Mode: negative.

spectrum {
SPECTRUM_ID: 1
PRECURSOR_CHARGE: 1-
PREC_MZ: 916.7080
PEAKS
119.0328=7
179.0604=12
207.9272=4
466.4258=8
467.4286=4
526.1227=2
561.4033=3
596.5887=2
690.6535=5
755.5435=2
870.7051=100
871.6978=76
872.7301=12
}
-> Peaks explained: 870.7051 C50H96NO10-, 690.6535 C48H84NO-, 467.4286 C33H55O-, 466.4258 C29H56NO3-. Composition C51H98NO12-; not identified further. Retention 5.7 min. Collision energy 20.

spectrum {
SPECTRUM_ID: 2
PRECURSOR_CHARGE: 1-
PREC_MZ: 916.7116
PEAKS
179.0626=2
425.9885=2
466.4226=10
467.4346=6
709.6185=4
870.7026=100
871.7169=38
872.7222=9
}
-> Composition C51H98NO12-; not identified further. Retention 5.7 min. Collision energy 20.

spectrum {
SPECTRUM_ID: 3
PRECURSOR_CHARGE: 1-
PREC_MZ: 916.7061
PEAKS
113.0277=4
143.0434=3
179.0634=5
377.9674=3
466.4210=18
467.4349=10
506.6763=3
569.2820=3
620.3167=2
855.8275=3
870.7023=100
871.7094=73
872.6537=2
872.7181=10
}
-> Main product ions: 872.7181 C50H98NO10-, 870.7023 C50H96NO10-. Composition C51H98NO12-; not identified further. Retention 5.8 min. Collision energy 20.

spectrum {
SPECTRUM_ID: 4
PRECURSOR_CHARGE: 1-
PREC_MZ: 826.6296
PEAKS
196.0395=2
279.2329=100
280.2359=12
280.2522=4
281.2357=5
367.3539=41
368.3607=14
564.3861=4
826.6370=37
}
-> Ion C47H89NO8P-, likely [M-H]- of C47H90NO8P; structure open. Retention 6.0 min. Collision energy 20.

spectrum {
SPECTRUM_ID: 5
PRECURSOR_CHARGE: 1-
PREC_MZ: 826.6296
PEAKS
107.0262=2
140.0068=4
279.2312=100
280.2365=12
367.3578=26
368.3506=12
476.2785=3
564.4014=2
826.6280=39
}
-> Assigned ions: 368.3506 C23H46NO2-, 367.3578 C24H47O2-, 279.2312 C18H31O2-. Ion C47H89NO8P-, likely [M-H]- of C47H90NO8P; structure open. Retention 6.0 min. Collision energy 20.

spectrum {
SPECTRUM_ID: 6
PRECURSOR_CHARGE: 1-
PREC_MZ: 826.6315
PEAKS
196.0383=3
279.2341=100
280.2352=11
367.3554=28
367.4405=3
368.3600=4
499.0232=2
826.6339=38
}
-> Peaks explained: 367.3554 C24H47O2-, 279.2341 C18H31O2-. [M-H]- of PE 18:2_24:0, C47H90NO8P (rule-based lipid annotation). Double-bond positions are not determined. Retention 6.0 min. Collision energy 20.

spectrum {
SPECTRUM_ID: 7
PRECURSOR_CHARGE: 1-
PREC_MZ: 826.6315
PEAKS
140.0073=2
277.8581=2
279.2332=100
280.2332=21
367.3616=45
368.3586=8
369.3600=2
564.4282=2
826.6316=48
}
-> Fragments: 367.3616 C24H47O2-, 279.2332 C18H31O2-. Ion C47H89NO8P-, likely [M-H]- of C47H90NO8P; structure open. Retention 6.0 min. Collision energy 20.

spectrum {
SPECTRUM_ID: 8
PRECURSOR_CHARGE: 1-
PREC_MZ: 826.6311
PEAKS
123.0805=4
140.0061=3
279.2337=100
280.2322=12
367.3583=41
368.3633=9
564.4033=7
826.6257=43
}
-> Ion C47H89NO8P-, likely [M-H]- of C47H90NO8P; structure open. Class: Glycerophospholipids. Retention 6.0 min. Collision energy 20.

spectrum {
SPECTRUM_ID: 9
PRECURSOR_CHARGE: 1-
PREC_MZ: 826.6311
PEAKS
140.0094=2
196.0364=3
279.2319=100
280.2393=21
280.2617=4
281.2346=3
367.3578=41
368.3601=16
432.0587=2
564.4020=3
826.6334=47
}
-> Fragment formulas: 367.3578 C24H47O2-, 279.2319 C18H31O2-. Lipid: PE 18:2_24:0 (C47H90NO8P, [M-H]-). Retention 6.0 min. Collision energy 20.

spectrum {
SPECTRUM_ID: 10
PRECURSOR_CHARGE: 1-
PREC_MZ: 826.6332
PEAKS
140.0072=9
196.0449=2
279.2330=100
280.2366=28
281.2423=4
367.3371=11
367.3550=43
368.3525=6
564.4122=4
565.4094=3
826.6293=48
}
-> Peaks explained: 368.3525 C23H46NO2-, 367.3371 C27H43-, 279.2330 C18H31O2-. Ion C47H89NO8P-, likely [M-H]- of C47H90NO8P; structure open. Class: Glycerophospholipids. Retention 6.0 min. Collision energy 20.

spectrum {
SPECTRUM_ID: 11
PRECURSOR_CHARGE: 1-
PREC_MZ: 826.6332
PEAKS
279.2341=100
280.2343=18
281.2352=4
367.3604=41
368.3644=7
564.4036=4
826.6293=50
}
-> Fragment formulas: 564.4036 C29H59NO7P-, 367.3604 C24H47O2-, 279.2341 C18H31O2-. Level 3: PE 18:2_24:0 | C47H90NO8P | [M-H]-. Retention 6.0 min. Collision energy 20.

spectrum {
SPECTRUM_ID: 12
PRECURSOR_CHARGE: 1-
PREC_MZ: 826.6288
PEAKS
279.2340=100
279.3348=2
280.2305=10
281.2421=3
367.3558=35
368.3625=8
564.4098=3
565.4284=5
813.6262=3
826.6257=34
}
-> Ion C47H89NO8P-, likely [M-H]- of C47H90NO8P; structure open. Retention 6.0 min. Collision energy 20.

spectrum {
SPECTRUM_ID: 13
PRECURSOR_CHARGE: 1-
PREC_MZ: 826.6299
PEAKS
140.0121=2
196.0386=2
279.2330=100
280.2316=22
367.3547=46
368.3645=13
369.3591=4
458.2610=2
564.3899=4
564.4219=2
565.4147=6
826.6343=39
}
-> Ion C47H89NO8P-, likely [M-H]- of C47H90NO8P; structure open. Class: Glycerophospholipids. Retention 6.0 min. Collision energy 20.

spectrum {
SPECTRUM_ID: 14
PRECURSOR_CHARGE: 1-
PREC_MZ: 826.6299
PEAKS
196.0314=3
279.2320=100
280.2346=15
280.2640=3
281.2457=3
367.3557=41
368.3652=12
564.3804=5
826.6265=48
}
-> Peaks explained: 367.3557 C24H47O2-, 279.2320 C18H31O2-. Ion C47H89NO8P-, likely [M-H]- of C47H90NO8P; structure open. Class: Glycerophospholipids. Retention 6.1 min. Collision energy 20.

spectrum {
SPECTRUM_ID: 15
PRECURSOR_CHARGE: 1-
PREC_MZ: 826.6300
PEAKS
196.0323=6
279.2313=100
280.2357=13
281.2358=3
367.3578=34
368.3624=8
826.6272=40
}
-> Fragments: 367.3578 C24H47O2-, 279.2313 C18H31O2-. Ion C47H89NO8P-, likely [M-H]- of C47H90NO8P; structure open. Retention 6.1 min. Collision energy 20.

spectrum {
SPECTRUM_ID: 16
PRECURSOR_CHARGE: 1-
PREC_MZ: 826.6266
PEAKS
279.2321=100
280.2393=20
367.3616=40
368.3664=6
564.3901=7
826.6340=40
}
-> Fragment formulas: 367.3616 C24H47O2-, 279.2321 C18H31O2-. Ion C47H89NO8P-, likely [M-H]- of C47H90NO8P; structure open. Retention 6.1 min. Collision energy 20.

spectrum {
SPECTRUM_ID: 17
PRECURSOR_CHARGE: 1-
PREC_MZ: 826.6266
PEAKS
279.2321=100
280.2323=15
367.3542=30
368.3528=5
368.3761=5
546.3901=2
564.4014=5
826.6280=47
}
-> Assigned ions: 564.4014 C29H59NO7P-, 368.3528 C23H46NO2-, 279.2321 C18H31O2-. Ion C47H89NO8P-, likely [M-H]- of C47H90NO8P; structure open. Retention 6.1 min. Collision energy 20.

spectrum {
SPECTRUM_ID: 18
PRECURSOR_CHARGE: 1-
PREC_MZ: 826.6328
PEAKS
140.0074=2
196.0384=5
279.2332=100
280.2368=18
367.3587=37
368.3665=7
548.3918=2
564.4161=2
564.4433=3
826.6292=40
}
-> Fragment formulas: 367.3587 C24H47O2-, 279.2332 C18H31O2-, 196.0384 C5H11NO5P-. Fragments are those of a phosphatidylethanolamine. Mass fits PE 18:2_24:0, C47H90NO8P, as [M-H]-. Retention 6.1 min. Collision energy 20.

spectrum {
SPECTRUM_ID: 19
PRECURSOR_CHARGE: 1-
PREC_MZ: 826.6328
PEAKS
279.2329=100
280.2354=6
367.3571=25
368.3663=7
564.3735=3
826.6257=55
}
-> Main product ions: 367.3571 C24H47O2-, 279.2329 C18H31O2-. Ion C47H89NO8P-, likely [M-H]- of C47H90NO8P; structure open. Retention 6.1 min. Collision energy 20.

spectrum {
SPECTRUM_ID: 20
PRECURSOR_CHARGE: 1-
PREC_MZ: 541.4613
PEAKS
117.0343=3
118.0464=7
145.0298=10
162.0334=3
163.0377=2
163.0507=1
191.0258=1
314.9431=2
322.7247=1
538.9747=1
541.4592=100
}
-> Peaks explained: 145.0298 C9H5O2-, 117.0343 C8H5O-. Ion C36H61O3-, likely [M-H]- of C36H62O3; structure open. Retention 6.2 min. Collision energy 20.
Structure candidates for C36H62O3 [M-H]-, most likely first: 0.52 heptacosyl 3-(4-hydroxyphenyl)prop-2-enoate, CCCCCCCCCCCCCCCCCCCCCCCCCCCOC(=O)C=Cc1ccc(O)cc1 | 0.48 something else

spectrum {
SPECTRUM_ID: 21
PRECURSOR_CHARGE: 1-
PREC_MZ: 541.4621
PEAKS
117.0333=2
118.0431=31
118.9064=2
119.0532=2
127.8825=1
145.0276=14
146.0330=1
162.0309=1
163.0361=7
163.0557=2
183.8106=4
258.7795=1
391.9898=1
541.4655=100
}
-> Assigned ions: 163.0557 C13H7-, 117.0333 C8H5O-. Ion C36H61O3-, likely [M-H]- of C36H62O3; structure open. Class: Cinnamic acids and derivatives. Retention 6.2 min. Collision energy 20.
Structure candidates for C36H62O3 [M-H]-, most likely first: 0.52 heptacosyl 3-(4-hydroxyphenyl)prop-2-enoate, CCCCCCCCCCCCCCCCCCCCCCCCCCCOC(=O)C=Cc1ccc(O)cc1 | 0.48 something else

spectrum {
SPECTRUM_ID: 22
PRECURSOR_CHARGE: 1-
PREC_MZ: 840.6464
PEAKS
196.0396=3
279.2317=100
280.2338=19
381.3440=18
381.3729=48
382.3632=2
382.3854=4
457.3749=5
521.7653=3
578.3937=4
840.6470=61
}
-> Assigned ions: 381.3729 C25H49O2-, 279.2317 C18H31O2-. PE 18:2_25:0, C48H92NO8P, [M-H]-; phosphatidylethanolamine by its class-specific fragments. Retention 6.3 min. Collision energy 20.

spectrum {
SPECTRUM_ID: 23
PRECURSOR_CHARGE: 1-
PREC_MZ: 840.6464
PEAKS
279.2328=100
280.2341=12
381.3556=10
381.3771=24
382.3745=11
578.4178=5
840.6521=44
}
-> Peaks explained: 578.4178 C30H61NO7P-, 381.3771 C25H49O2-, 381.3556 C28H45-, 279.2328 C18H31O2-. Ion C48H91NO8P-, likely [M-H]- of C48H92NO8P; structure open. Retention 6.3 min. Collision energy 20.

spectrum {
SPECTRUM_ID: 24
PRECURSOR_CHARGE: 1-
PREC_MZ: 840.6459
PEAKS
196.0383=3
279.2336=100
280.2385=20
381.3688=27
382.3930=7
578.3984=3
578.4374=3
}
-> Ion C48H91NO8P-, likely [M-H]- of C48H92NO8P; structure open. Retention 6.3 min. Collision energy 20.

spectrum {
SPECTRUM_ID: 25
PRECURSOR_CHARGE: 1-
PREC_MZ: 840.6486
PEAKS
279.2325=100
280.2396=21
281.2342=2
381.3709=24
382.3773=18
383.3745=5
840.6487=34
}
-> Fragment formulas: 381.3709 C25H49O2-, 279.2325 C18H31O2-. phosphatidylethanolamine; PE 18:2_25:0; C48H92NO8P; [M-H]-. Retention 6.3 min. Collision energy 20.

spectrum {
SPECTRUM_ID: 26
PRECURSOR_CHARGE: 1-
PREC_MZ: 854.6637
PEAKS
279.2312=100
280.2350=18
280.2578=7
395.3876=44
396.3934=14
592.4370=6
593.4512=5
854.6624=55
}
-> Fragments: 593.4512 C32H66O7P-, 592.4370 C31H63NO7P-, 395.3876 C26H51O2-, 279.2312 C18H31O2-. Ion C49H93NO8P-, likely [M-H]- of C49H94NO8P; structure open. Class: Glycerophospholipids. Retention 6.5 min. Collision energy 20.

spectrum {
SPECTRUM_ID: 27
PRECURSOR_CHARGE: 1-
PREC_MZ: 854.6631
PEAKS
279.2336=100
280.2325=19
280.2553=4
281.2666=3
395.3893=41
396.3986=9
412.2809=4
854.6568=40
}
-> Assigned ions: 395.3893 C26H51O2-, 279.2336 C18H31O2-. Ion C49H93NO8P-, likely [M-H]- of C49H94NO8P; structure open. Retention 6.5 min. Collision energy 20.

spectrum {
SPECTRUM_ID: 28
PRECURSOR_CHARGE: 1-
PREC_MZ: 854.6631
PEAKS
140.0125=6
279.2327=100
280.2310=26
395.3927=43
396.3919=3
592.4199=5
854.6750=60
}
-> Main product ions: 395.3927 C26H51O2-, 280.2310 C17H30NO2-, 279.2327 C18H31O2-, 140.0125 C2H7NO4P-. Head-group and chain ions give phosphatidylethanolamine: PE 18:2_26:0, C49H94NO8P, [M-H]-. Retention 6.6 min. Collision energy 20.

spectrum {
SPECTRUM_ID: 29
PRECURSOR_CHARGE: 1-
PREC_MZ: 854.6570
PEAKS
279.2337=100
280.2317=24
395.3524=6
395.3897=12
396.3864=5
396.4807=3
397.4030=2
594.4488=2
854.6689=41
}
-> Ion C49H93NO8P-, likely [M-H]- of C49H94NO8P; structure open. Retention 6.6 min. Collision energy 20.

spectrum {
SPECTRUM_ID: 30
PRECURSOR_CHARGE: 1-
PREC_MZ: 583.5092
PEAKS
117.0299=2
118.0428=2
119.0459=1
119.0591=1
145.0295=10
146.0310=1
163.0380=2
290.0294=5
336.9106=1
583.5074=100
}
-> Ion C39H67O3-, likely [M-H]- of C39H68O3; structure open. Class: Cinnamic acids and derivatives. Retention 7.0 min. Collision energy 20.
Structure candidates for C39H68O3 [M-H]-, most likely first: 0.47 triacontyl 3-(4-hydroxyphenyl)prop-2-enoate, CCCCCCCCCCCCCCCCCCCCCCCCCCCCCCOC(=O)C=Cc1ccc(O)cc1 | 0.53 something else

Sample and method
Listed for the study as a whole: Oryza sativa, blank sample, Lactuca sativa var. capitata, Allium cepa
Instrument: Waters Xevo G2 Q-Tof
Sample: tissue: vegetative shoot apex, leaf; organism: Ananas comosus
Dataset: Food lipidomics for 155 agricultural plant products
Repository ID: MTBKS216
